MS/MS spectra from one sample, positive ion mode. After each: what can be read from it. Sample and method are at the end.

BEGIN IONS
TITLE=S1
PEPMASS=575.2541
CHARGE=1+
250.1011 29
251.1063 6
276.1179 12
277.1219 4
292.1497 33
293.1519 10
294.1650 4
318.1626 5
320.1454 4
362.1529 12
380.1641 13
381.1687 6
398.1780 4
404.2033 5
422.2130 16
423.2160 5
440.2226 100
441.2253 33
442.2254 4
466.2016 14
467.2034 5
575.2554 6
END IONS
Assigned ions: 422.2130 C26H29FNO3+, 404.2033 C22H30NO6+, 294.1650 C20H21FN+, 292.1497 C20H19FN+, 276.1179 C19H15FN+, 250.1011 C17H13FN+. Tentative: para-Hydroxyatorvastatin (C33H35FN2O6, [M+H]+), CC(C)c1c(C(=O)Nc2ccc(O)cc2)c(-c2ccccc2)c(-c2ccc(F)cc2)n1CCC(O)CC(O)CC(=O)O, or a close isomer. Ambiguous: ortho-Hydroxyatorvastatin (CC(C)c1c(C(=O)Nc2ccccc2O)c(-c2ccccc2)c(-c2ccc(F)cc2)n1CCC(O)CC(O)CC(=O)O) fits too. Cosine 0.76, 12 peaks. Observed at 410 s.

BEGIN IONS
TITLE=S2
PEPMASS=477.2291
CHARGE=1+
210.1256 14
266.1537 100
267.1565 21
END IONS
Assigned ions: 266.1537 C18H20NO+, 210.1256 C9H21ClNO2+. C29H33ClN2O2, seen as [M+H]+. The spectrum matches Loperamide, c1cccc(C(CCN2CCC(O)(c3ccc(Cl)cc3)CC2)(C(=O)N(C)C)c2ccccc2)c1 (MSI level 2). Observed at 417 s.

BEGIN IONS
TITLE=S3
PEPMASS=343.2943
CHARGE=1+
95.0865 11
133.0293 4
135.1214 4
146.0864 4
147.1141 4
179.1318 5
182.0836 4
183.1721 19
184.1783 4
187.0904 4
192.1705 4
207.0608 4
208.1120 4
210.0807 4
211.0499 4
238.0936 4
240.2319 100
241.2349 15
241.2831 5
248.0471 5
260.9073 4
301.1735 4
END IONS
Ion formula C19H39N2O3+; adduct and structure open. Estimated probability 1.00. Observed at 422 s.

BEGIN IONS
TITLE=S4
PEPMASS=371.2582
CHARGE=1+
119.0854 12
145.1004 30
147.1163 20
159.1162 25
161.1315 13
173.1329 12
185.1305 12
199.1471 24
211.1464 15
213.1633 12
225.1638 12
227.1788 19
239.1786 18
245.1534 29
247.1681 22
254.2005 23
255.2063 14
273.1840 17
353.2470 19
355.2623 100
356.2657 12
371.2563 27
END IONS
Assigned ions: 245.1534 C16H21O2+, 159.1162 C12H15+, 145.1004 C11H13+. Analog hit: cholic acid | CC(CCC(=O)O)C1CCC2C3C(O)CC4CC(O)CCC4(C)C3CC(O)C12C | [M+H-2H2O]+ | delta -2.0157 | -H2. Ion formula C24H35O3+. The scaffold is a hypothesis. Observed at 423 s.

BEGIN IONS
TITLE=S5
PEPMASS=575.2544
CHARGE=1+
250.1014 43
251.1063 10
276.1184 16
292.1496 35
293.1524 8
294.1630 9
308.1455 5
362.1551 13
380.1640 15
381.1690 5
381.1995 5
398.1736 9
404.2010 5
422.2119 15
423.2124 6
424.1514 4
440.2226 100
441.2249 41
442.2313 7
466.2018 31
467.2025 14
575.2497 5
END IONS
Assigned ions: 362.1551 C23H21FNO2+, 292.1496 C20H19FN+, 276.1184 C19H15FN+, 250.1014 C17H13FN+. Tentative: para-Hydroxyatorvastatin (C33H35FN2O6, [M+H]+), CC(C)c1c(C(=O)Nc2ccc(O)cc2)c(-c2ccccc2)c(-c2ccc(F)cc2)n1CCC(O)CC(O)CC(=O)O, or a close isomer. Ambiguous: ortho-Hydroxyatorvastatin (CC(C)c1c(C(=O)Nc2ccccc2O)c(-c2ccccc2)c(-c2ccc(F)cc2)n1CCC(O)CC(O)CC(=O)O) fits too. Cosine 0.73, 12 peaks. Observed at 479 s.

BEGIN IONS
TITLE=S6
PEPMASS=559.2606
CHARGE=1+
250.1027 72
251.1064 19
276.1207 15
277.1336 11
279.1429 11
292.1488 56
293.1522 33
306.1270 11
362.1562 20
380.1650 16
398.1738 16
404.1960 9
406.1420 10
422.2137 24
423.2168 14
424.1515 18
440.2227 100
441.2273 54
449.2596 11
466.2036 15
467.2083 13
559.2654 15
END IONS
Peaks explained: 423.2168 C26H31O5+, 406.1420 C24H21FNO4+, 362.1562 C23H21FNO2+, 292.1488 C20H19FN+, 276.1207 C15H18NO4+, 250.1027 C17H13FN+. Ion C33H36FN2O5+, likely [M+H]+ of C33H35FN2O5; structure open. Estimated probability 0.94. Observed at 494 s.

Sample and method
Organisms in the study include: Homo sapiens, Rattus norvegicus
MS platform: maXis
Preparation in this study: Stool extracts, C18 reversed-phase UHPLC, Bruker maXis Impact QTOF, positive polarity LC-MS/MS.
Sample: material: stool; method: C18 RP-UHPLC, positive mode, Bruker maXis Impact
Dataset: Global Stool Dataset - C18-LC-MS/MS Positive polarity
